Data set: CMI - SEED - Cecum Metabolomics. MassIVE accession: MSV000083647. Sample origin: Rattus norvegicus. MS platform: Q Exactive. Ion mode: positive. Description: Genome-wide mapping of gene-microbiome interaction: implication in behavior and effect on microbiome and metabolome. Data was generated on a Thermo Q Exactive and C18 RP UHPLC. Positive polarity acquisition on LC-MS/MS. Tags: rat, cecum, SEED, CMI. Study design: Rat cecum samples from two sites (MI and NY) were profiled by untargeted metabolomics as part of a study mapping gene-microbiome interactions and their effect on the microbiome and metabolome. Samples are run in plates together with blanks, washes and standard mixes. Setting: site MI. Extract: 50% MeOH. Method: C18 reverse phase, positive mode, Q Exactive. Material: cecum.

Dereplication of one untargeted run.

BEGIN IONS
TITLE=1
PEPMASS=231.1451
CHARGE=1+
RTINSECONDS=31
69.0341 3
70.0655 4
72.0812 3
83.0492 3
84.0809 7 C5H10N+
84.9598 5
85.0280 3
96.0443 18 C5H6NO+
97.0283 12 C5H5O2+
99.0438 3
101.0232 6 C4H5O3+
114.0661 100 C4H8N3O+
115.0386 11 C5H7O3+
126.0912 7 C7H12NO+
128.1065 4 C7H14NO+
129.1019 3
137.0596 33
165.0547 6
189.1241 3
213.0522 3
227.1842 3
231.1456 14 C9H19N4O3+ (precursor)
END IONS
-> Likely formula C9H18N4O3 ([M+H]+, ion C9H19N4O3+). Class: Carboxylic acids and derivatives. Estimated probability 0.96.
Candidates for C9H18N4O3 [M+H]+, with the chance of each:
- CC(C)C(NC(=O)CN(C)C(=N)N)C(=O)O (0.39)
- CC(NC(=N)N)C(=O)NC(C(=O)O)C(C)C (in silico) (0.07)
- something else (0.54)

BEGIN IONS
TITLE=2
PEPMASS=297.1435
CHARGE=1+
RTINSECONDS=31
72.0810 3 C4H10N+
84.0808 11 C5H10N+
85.0526 2
86.0968 2
101.0595 3 C5H9O2+
126.0548 3 C6H8NO2+
151.0695 3
153.9704 2
156.8428 2
192.1017 67 C11H14NO2+
194.1171 11 C11H16NO2+
210.1121 10 C11H16NO3+ loss of C3H5NO2
226.0672 4
255.1335 11 C12H19N2O4+ loss of C2H2O
262.1077 3 C14H16NO4+ loss of H2O + NH3
280.1191 3
297.1440 100 C14H21N2O5+ (precursor)
END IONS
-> Likely formula C14H20N2O5 ([M+H]+, ion C14H21N2O5+). Class: Carboxylic acids and derivatives. Estimated probability 0.94.
Candidates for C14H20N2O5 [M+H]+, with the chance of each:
- CC(=O)NC(CCCCn1cc(O)c(=O)cc1C)C(=O)O (in silico) (0.07)
- CC(=O)NC(CCCCn1ccc(=O)c(O)c1C)C(=O)O (in silico) (0.05)
- CC(=O)NC(CCCCNCC(=O)c1ccco1)C(=O)O (in silico) (0.04)
- something else (0.84)

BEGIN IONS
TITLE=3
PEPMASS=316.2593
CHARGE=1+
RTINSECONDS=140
50.8962 3
53.0744 4
82.9364 4
86.0964 79 C5H12N+
98.0965 21 C6H12N+
115.1231 5 C6H15N2+
116.1068 100 C6H14NO+
133.1333 80 C6H17N2O+
136.1040 4
156.1384 36 C9H18NO+
184.1330 7 C10H18NO2+
201.9303 4
298.2483 5 C16H32N3O2+ loss of H2O
316.2596 51 C16H34N3O3+ (precursor)
END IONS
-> C16H34N3O3+ fits the precursor and fragments; [M+H]+ of C16H33N3O3. Structure not assigned.

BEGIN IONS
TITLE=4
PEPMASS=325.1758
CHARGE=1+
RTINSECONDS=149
55.0545 3 C4H7+
60.0891 1
84.0809 2 C5H10N+
86.0963 1 C5H12N+
101.0596 3 C5H9O2+
125.0703 1 C6H9N2O+
126.0551 1 C6H8NO2+
130.0859 1 C6H12NO2+
140.0710 1 C7H10NO2+
207.1126 8 C11H15N2O2+
208.1154 1
225.1233 11 C11H17N2O3+
282.9662 1
295.0722 1
304.6960 1
307.1643 5 C16H23N2O4+ loss of H2O
325.1750 100 C16H25N2O5+ (precursor)
END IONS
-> Ion formula probably C16H25N2O5+. Estimated probability 0.80.

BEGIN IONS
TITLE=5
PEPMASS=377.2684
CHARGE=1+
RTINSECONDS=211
69.0703 6 C5H9+
107.0851 9 C8H11+
119.0856 6 C9H11+
133.1006 6 C10H13+
145.1018 6 C11H13+
159.1172 12 C12H15+
173.1326 7 C13H17+
177.1270 8 C12H17O+
311.2369 9 C22H31O+ loss of CH6O3
323.2365 11 C23H31O+ loss of 3 H2O
359.2601 7
377.2688 100 C23H37O4+ (precursor)
END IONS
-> Composition C23H37O4+; not identified further. Estimated probability 0.98.

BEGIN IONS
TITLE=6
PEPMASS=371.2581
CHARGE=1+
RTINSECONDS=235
81.0699 10
95.0855 18 C7H11+
107.0855 7 C8H11+
119.0857 9 C9H11+
131.0854 6 C10H11+
135.1168 9 C10H15+
143.0853 7 C11H11+
145.1008 8 C11H13+
147.1168 9 C11H15+
157.1010 8 C12H13+
159.1174 18 C12H15+
161.1340 6
173.1328 7 C13H17+
185.1323 6 C14H17+
197.1328 9 C15H17+
199.1485 6 C15H19+
211.1479 21 C16H19+
239.1790 6 C18H23+
255.2105 6
335.2375 17 C24H31O+ loss of 2 H2O
353.2474 100 C24H33O2+ loss of H2O
371.2585 99 C24H35O3+ (precursor)
END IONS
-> Level 3: related to the [M+H-2H2O]+ ion of 6a,12a-Dihydroxylithocholic acid, CC(CCC(=O)O)C1CCC2C3CC(O)C4CC(O)CCC4(C)C3CC(O)C12C, with -H2 (-2.0157 Da). That gives C24H35O3+. The formula is firmer than the structure.

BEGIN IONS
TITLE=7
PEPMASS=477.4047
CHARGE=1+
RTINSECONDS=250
86.0965 81 C5H12N+
124.0433 6
161.9438 6
441.3841 29 C29H49N2O+ loss of 2 H2O
459.3939 39 C29H51N2O2+ loss of H2O
477.4050 100 C29H53N2O3+ (precursor)
END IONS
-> Likely formula C29H52N2O3 ([M+H]+, ion C29H53N2O3+). Estimated probability 0.78.
Candidates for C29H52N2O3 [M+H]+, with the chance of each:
- CC(CCC(=O)NCCCN(C)C)C1CCC2C3CCC4CC(O)CCC4(C)C3CC(O)C12C (0.30)
- CC(CCC(=O)NCCCN(C)C)C1CCC2C3C(O)CC4CC(O)CCC4(C)C3CCC12C (0.10)
- CC(CCC(=O)NCCCCCN)C1CCC2C3CC(O)C4CC(O)CCC4(C)C3CCC12C (in silico) (0.04)
- CC(CCC(=O)NCCCCCN)C1CCC2C3CCC4CC(O)CCC4(C)C3CC(O)C12C (in silico) (0.04)
- something else (0.52)

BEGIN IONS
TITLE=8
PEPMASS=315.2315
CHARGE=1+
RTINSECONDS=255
81.0701 12 C6H9+
93.0696 8 C7H9+
95.0857 15 C7H11+
105.0699 9 C8H9+
107.0854 17 C8H11+
109.1012 17 C8H13+
121.1012 12 C9H13+
123.1168 8 C9H15+
131.0854 7 C10H11+
133.1007 12 C10H13+
135.1169 9 C10H15+
145.1015 10 C11H13+
147.1169 13 C11H15+
149.1326 9 C11H17+
159.1169 10 C12H15+
161.1322 18 C12H17+
163.1480 10 C12H19+
173.1329 9 C13H17+
175.1482 14 C13H19+
255.2104 32 C19H27+ loss of C2H4O2
297.2205 9 C21H29O+ loss of H2O
315.2316 100 C21H31O2+ (precursor)
END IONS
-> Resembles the [M+H-H2O]+ spectrum of Androsterone (CC12CCC3C(CCC4CC(O)CCC43C)C1CCC2=O, m/z 273.2213); the precursor differs by +C2H2O. That gives C21H31O2+. Suggests an acetyl group added. Treat the relationship as a lead only.

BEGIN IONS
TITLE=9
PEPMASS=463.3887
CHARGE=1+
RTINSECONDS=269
72.0810 43 C4H10N+
89.1071 5 C4H13N2+
109.0942 3
147.1174 3 C11H15+
410.3407 7 C28H44NO+ loss of 2 H2O + NH3
427.3679 18 C28H47N2O+ loss of 2 H2O
428.3520 17 C28H46NO2+ loss of H2O + NH3
445.3771 46 C28H49N2O2+ loss of H2O
446.3675 7
463.3892 100 C28H51N2O3+ (precursor)
END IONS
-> Likely formula C28H50N2O3 ([M+H]+, ion C28H51N2O3+). Class: Steroids and steroid derivatives. Estimated probability 0.98.

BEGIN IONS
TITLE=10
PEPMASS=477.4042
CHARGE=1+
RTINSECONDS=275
84.0808 7 C5H10N+
86.0965 73 C5H12N+
103.1230 13 C5H15N2+
129.1129 3
339.0339 3
441.3825 29 C29H49N2O+ loss of 2 H2O
459.3933 62 C29H51N2O2+ loss of H2O
460.3990 11
477.4048 100 C29H53N2O3+ (precursor)
END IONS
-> Likely formula C29H52N2O3 ([M+H]+, ion C29H53N2O3+). Class: Steroids and steroid derivatives. Estimated probability 0.93.
Candidates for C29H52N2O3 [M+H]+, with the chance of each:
- CC(CCC(=O)NCCCCCN)C1CCC2C3CC(O)C4CC(O)CCC4(C)C3CCC12C (in silico) (0.10)
- CC(CCC(=O)NCCCN(C)C)C1CCC2C3CCC4CC(O)CCC4(C)C3CC(O)C12C (0.05)
- something else (0.85)

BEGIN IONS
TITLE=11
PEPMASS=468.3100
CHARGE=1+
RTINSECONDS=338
80.0469 4
86.0962 22 C5H12N+
87.0465 4
90.8982 4
104.1068 93 C5H14NO+
124.9998 6 C2H6O4P+
184.0731 100 C5H15NO4P+
450.2986 6 C22H45NO6P+ loss of H2O
468.3081 9 C22H47NO7P+ (precursor)
END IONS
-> Composition C22H47NO7P+; not identified further. Class: Glycerophospholipids. Estimated probability 1.00.

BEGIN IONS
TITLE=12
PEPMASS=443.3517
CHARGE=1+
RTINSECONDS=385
95.0853 52 C7H11+
97.0647 100
107.0853 26 C8H11+
119.0855 51 C9H11+
121.1014 47 C9H13+
133.1013 24 C10H13+
135.1168 25 C10H15+
147.1166 38 C11H15+
149.1321 45 C11H17+
159.1170 61 C12H15+
161.1326 52 C12H17+
173.1326 26 C13H17+
175.1481 53 C13H19+
177.1635 36 C13H21+
187.1475 24 C14H19+
189.1638 34 C14H21+
193.1582 35 C13H21O+
199.1478 29 C15H19+
213.1636 26 C16H21+
367.2993 33
425.3424 72 C29H45O2+ loss of H2O
443.3524 38 C29H47O3+ (precursor)
END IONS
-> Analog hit: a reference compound | C=C(C)C1CCC2(C(=O)O)CCC3(C)C(CCC4C5(C)CCC(=O)C(C)(C)C5C(O)CC43C)C12 | [M+H]+ | delta -27.9949 | -CO. Formula C29H46O3, [M+H]+. The link is tentative.

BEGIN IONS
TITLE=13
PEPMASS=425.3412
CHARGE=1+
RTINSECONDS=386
81.0700 30 C6H9+
95.0853 52 C7H11+
97.0648 45 C6H9O+
105.0698 23 C8H9+
107.0858 36 C8H11+
109.1011 44 C8H13+
119.0854 33 C9H11+
121.1008 54 C9H13+
133.1010 45 C10H13+
135.1165 31 C10H15+
145.1012 22 C11H13+
147.1166 30 C11H15+
149.1328 47 C11H17+
159.1169 40 C12H15+
161.1321 50 C12H17+
173.1324 30 C13H17+
175.1477 45 C13H19+
177.1635 25 C13H21+
187.1485 25 C14H19+
189.1646 25 C14H21+
203.1796 22 C15H23+
425.3405 100 C29H45O2+ (precursor)
END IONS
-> Composition C29H45O2+; not identified further. Estimated probability 1.00. May be an in-source fragment of 12.
